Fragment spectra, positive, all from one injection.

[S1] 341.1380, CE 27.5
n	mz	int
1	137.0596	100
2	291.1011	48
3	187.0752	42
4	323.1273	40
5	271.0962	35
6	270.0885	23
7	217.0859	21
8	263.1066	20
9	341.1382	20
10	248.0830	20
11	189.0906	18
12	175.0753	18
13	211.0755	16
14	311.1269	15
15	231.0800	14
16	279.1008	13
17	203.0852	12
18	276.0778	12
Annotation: Ion formula C20H21O5+; adduct and structure open.
Peaks: m/z 341.1382 C20H21O5+ precursor | m/z 323.1273 C20H19O4+ | m/z 291.1011 C19H15O3+ | m/z 276.0778 C18H12O3+• | m/z 271.0962 C16H15O4+ | m/z 270.0885 C16H14O4+• | m/z 263.1066 C18H15O2+ | m/z 248.0830 C17H12O2+• | m/z 231.0800 C17H11O+ | m/z 217.0859 C13H13O3+ | m/z 211.0755 C14H11O2+ | m/z 203.0852 C16H11+ | m/z 189.0906 C12H13O2+ | m/z 187.0752 C12H11O2+ | m/z 175.0753 C11H11O2+ | m/z 137.0596 C8H9O2+

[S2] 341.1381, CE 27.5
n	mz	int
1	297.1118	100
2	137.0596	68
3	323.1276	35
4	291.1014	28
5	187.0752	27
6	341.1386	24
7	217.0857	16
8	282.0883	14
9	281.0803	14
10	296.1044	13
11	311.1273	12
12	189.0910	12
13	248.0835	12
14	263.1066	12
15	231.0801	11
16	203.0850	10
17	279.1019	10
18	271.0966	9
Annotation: Ion formula C20H21O5+; adduct and structure open.
Peaks: m/z 341.1386 C20H21O5+ precursor | m/z 323.1276 C20H19O4+ | m/z 311.1273 C19H19O4+ | m/z 297.1118 C18H17O4+ | m/z 296.1044 C18H16O4+• | m/z 291.1014 C19H15O3+ | m/z 282.0883 C17H14O4+• | m/z 281.0803 C17H13O4+ | m/z 279.1019 C18H15O3+ | m/z 271.0966 C16H15O4+ | m/z 263.1066 C18H15O2+ | m/z 248.0835 C17H12O2+• | m/z 231.0801 C17H11O+ | m/z 217.0857 C13H13O3+ | m/z 203.0850 C16H11+ | m/z 189.0910 C12H13O2+ | m/z 187.0752 C12H11O2+ | m/z 137.0596 C8H9O2+

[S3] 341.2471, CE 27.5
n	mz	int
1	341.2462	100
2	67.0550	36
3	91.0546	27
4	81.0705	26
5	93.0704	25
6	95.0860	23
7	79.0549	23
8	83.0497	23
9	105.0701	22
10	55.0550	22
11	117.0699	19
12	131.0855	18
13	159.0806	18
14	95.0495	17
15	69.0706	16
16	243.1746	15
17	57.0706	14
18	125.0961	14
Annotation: Ion formula C23H33O2+; adduct and structure open.
Peaks: m/z 341.2462 C23H33O2+ precursor | m/z 243.1746 C17H23O+ | m/z 159.0806 C11H11O+ | m/z 131.0855 C10H11+ | m/z 125.0961 C8H13O+ | m/z 117.0699 C9H9+ | m/z 105.0701 C8H9+ | m/z 95.0860 C7H11+ | m/z 95.0495 C6H7O+ | m/z 93.0704 C7H9+ | m/z 91.0546 C7H7+ | m/z 83.0497 C5H7O+ | m/z 81.0705 C6H9+ | m/z 79.0549 C6H7+ | m/z 69.0706 C5H9+ | m/z 67.0550 C5H7+ | m/z 57.0706 C4H9+ | m/z 55.0550 C4H7+

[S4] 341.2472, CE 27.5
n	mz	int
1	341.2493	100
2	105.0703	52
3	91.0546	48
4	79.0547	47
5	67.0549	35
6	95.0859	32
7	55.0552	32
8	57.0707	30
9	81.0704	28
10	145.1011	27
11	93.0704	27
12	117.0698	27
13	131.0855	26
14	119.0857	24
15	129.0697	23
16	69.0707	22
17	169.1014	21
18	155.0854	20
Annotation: Ion formula C23H33O2+; adduct and structure open.
Peaks: m/z 341.2493 C23H33O2+ precursor | m/z 169.1014 C13H13+ | m/z 155.0854 C12H11+ | m/z 145.1011 C11H13+ | m/z 131.0855 C10H11+ | m/z 129.0697 C10H9+ | m/z 119.0857 C9H11+ | m/z 117.0698 C9H9+ | m/z 105.0703 C8H9+ | m/z 95.0859 C7H11+ | m/z 93.0704 C7H9+ | m/z 91.0546 C7H7+ | m/z 81.0704 C6H9+ | m/z 79.0547 C6H7+ | m/z 69.0707 C5H9+ | m/z 67.0549 C5H7+ | m/z 57.0707 C4H9+ | m/z 55.0552 C4H7+

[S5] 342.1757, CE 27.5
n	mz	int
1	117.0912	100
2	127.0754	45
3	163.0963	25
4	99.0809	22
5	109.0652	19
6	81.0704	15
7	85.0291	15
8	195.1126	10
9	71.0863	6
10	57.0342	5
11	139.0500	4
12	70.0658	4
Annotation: Ion C13H28NO9+, likely [M+NH4]+ of C13H24O9; structure open. Class: Fatty Acyls.
Peaks: m/z 163.0963 C7H15O4+ | m/z 127.0754 C7H11O2+ | m/z 117.0912 C6H13O2+ | m/z 109.0652 C7H9O+ | m/z 99.0809 C6H11O+ | m/z 85.0291 C4H5O2+ | m/z 81.0704 C6H9+ | m/z 71.0863 C5H11+ | m/z 57.0342 C3H5O+

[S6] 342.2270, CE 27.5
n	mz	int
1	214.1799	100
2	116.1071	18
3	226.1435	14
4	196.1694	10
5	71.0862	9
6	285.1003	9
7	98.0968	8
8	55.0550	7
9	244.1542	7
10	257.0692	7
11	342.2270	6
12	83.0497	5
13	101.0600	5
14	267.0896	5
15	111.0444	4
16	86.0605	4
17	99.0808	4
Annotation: Best ion formula, uncertain: C18H32NO5+.
Peaks: m/z 342.2270 C18H32NO5+ precursor | m/z 244.1542 C12H22NO4+ | m/z 226.1435 C12H20NO3+ | m/z 214.1799 C12H24NO2+ | m/z 196.1694 C12H22NO+ | m/z 116.1071 C6H14NO+ | m/z 111.0444 C6H7O2+ | m/z 101.0600 C5H9O2+ | m/z 99.0808 C6H11O+ | m/z 98.0968 C6H12N+ | m/z 86.0605 C4H8NO+ | m/z 83.0497 C5H7O+ | m/z 71.0862 C5H11+ | m/z 55.0550 C4H7+

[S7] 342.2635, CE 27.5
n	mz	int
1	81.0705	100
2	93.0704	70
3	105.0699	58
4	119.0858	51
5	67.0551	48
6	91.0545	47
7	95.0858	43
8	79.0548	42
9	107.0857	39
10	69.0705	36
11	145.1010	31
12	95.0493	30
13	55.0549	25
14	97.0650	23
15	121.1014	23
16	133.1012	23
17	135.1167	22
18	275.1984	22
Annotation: Ion C19H36NO4+, likely [M+NH4]+ of C19H32O4; structure open.
Peaks: m/z 145.1010 C11H13+ | m/z 135.1167 C10H15+ | m/z 133.1012 C10H13+ | m/z 121.1014 C9H13+ | m/z 119.0858 C9H11+ | m/z 107.0857 C8H11+ | m/z 105.0699 C8H9+ | m/z 97.0650 C6H9O+ | m/z 95.0858 C7H11+ | m/z 95.0493 C6H7O+ | m/z 93.0704 C7H9+ | m/z 91.0545 C7H7+ | m/z 81.0705 C6H9+ | m/z 79.0548 C6H7+ | m/z 69.0705 C5H9+ | m/z 67.0551 C5H7+ | m/z 55.0549 C4H7+

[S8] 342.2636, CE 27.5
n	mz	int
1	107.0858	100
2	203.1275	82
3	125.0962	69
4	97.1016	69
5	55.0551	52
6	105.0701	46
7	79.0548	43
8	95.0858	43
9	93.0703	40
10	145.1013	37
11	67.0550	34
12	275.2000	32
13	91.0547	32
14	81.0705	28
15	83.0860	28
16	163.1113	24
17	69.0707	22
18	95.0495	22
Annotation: Ion C19H36NO4+, likely [M+NH4]+ of C19H32O4; structure open.
Peaks: m/z 275.2000 C18H27O2+ | m/z 203.1275 C10H19O4+ | m/z 163.1113 C11H15O+ | m/z 145.1013 C11H13+ | m/z 125.0962 C8H13O+ | m/z 107.0858 C8H11+ | m/z 105.0701 C8H9+ | m/z 97.1016 C7H13+ | m/z 95.0858 C7H11+ | m/z 95.0495 C6H7O+ | m/z 93.0703 C7H9+ | m/z 91.0547 C7H7+ | m/z 83.0860 C6H11+ | m/z 81.0705 C6H9+ | m/z 79.0548 C6H7+ | m/z 69.0707 C5H9+ | m/z 67.0550 C5H7+ | m/z 55.0551 C4H7+

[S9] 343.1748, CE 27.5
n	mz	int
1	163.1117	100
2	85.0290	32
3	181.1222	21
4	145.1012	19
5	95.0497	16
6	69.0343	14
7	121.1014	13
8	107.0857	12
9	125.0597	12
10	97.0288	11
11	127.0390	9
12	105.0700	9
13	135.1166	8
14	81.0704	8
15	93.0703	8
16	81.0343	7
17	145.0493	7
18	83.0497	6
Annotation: Ion C17H27O7+, likely [M+H]+ of C17H26O7; structure open.
Peaks: m/z 181.1222 C11H17O2+ | m/z 163.1117 C11H15O+ | m/z 145.1012 C11H13+ | m/z 145.0493 C6H9O4+ | m/z 135.1166 C10H15+ | m/z 127.0390 C6H7O3+ | m/z 125.0597 C7H9O2+ | m/z 121.1014 C9H13+ | m/z 107.0857 C8H11+ | m/z 105.0700 C8H9+ | m/z 97.0288 C5H5O2+ | m/z 95.0497 C6H7O+ | m/z 93.0703 C7H9+ | m/z 85.0290 C4H5O2+ | m/z 83.0497 C5H7O+ | m/z 81.0704 C6H9+ | m/z 81.0343 C5H5O+ | m/z 69.0343 C4H5O+
Possible structures for C17H26O7 [M+H]+ (probability): Jasmolone glucoside, CCC=CCC1=C(C)C(OC2OC(CO)C(O)C(O)C2O)CC1=O 0.13 | something else 0.87

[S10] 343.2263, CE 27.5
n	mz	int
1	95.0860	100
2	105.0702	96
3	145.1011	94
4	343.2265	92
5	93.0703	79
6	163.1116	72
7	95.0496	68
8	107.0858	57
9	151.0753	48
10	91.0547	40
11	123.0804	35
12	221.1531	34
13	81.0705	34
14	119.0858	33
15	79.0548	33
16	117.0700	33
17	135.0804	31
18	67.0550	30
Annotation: Ion formula C22H31O3+; adduct and structure open.
Peaks: m/z 343.2265 C22H31O3+ precursor | m/z 221.1531 C14H21O2+ | m/z 163.1116 C11H15O+ | m/z 151.0753 C9H11O2+ | m/z 145.1011 C11H13+ | m/z 135.0804 C9H11O+ | m/z 123.0804 C8H11O+ | m/z 119.0858 C9H11+ | m/z 117.0700 C9H9+ | m/z 107.0858 C8H11+ | m/z 105.0702 C8H9+ | m/z 95.0860 C7H11+ | m/z 95.0496 C6H7O+ | m/z 93.0703 C7H9+ | m/z 91.0547 C7H7+ | m/z 81.0705 C6H9+ | m/z 79.0548 C6H7+ | m/z 67.0550 C5H7+

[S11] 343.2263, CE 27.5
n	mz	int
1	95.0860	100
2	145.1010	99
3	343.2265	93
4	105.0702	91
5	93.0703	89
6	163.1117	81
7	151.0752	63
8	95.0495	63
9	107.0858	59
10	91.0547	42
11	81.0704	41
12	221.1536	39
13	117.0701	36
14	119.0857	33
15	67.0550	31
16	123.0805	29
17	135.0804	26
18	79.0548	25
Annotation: Ion formula C22H31O3+; adduct and structure open.
Peaks: m/z 343.2265 C22H31O3+ precursor | m/z 221.1536 C14H21O2+ | m/z 163.1117 C11H15O+ | m/z 151.0752 C9H11O2+ | m/z 145.1010 C11H13+ | m/z 135.0804 C9H11O+ | m/z 123.0805 C8H11O+ | m/z 119.0857 C9H11+ | m/z 117.0701 C9H9+ | m/z 107.0858 C8H11+ | m/z 105.0702 C8H9+ | m/z 95.0860 C7H11+ | m/z 95.0495 C6H7O+ | m/z 93.0703 C7H9+ | m/z 91.0547 C7H7+ | m/z 81.0704 C6H9+ | m/z 79.0548 C6H7+ | m/z 67.0550 C5H7+

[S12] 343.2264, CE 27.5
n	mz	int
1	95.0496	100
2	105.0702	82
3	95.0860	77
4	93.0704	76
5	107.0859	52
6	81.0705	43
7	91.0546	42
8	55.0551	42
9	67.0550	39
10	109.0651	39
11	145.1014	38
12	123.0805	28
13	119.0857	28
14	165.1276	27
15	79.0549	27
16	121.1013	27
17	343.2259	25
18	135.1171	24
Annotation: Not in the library, but it fragments like Medrysone (CC(=O)C1CCC2C3CC(C)C4=CC(=O)CCC4(C)C3C(O)CC12C) offset by -2.0157 = -H2. That gives C22H30O3 ([M+H]+). The link is tentative.
Peaks: m/z 343.2259 C22H31O3+ precursor | m/z 145.1014 C11H13+ | m/z 135.1171 C10H15+ | m/z 123.0805 C8H11O+ | m/z 121.1013 C9H13+ | m/z 119.0857 C9H11+ | m/z 109.0651 C7H9O+ | m/z 107.0859 C8H11+ | m/z 105.0702 C8H9+ | m/z 95.0860 C7H11+ | m/z 95.0496 C6H7O+ | m/z 93.0704 C7H9+ | m/z 91.0546 C7H7+ | m/z 81.0705 C6H9+ | m/z 79.0549 C6H7+ | m/z 67.0550 C5H7+ | m/z 55.0551 C4H7+

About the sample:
Species named by the depositors: Oenanthe javanica
MS platform: Q Exactive
Study: Reference metabolome of Oenanthe javanica, several tissues, redundant spectra removed
